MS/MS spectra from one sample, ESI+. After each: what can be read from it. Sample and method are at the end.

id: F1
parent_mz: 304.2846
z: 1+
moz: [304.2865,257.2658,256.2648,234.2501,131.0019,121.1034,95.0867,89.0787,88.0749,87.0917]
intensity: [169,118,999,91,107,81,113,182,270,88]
annotation: ["precursor",null,"C16H34NO+",null,null,null,null,null,"C4H10NO+",null]
Annotation: The ion is C17H38NO3+. RT = 6.0 min

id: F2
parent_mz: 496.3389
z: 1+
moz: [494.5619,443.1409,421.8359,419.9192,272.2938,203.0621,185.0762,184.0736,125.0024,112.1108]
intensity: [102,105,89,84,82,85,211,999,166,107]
annotation: [null,null,null,null,"C17H38NO+",null,null,null,null,"C7H14N+"]
Annotation: The ion is C24H51NO7P+. RT = 6.6 min

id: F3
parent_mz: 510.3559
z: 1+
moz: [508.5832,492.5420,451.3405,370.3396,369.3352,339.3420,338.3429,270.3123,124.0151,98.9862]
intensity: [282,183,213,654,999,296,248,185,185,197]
annotation: [null,null,null,null,"C23H45O3+",null,"C22H44NO+",null,"C2H7NO3P+",null]
Annotation: Level 3: LPE 20:0 | C25H52NO7P | [M+H]+. RT = 8.2 min

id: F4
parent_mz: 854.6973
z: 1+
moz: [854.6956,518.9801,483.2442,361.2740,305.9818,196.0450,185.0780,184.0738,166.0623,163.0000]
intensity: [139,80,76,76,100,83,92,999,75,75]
annotation: ["precursor",null,null,"C23H37O3+",null,null,null,null,"C5H13NO3P+","CH8O7P+"]
Annotation: Level 3: PC O-42:3 | C50H96NO7P | [M+H]+. RT = 8.3 min

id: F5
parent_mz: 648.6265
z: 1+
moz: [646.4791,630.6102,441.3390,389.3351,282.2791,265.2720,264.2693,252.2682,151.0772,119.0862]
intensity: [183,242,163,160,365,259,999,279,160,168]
annotation: [null,null,null,null,"C18H36NO+",null,"C18H34N+","C17H34N+",null,"C9H11+"]
Annotation: [M+H]+ of Cer 18:1;O2/24:1, C42H81NO3 (rule-based lipid annotation). RT = 12.1 min

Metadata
Acquired on: maXis
This injection: run type: medium control
Study: Bicarbonate and Pseudomonas 3D
Repository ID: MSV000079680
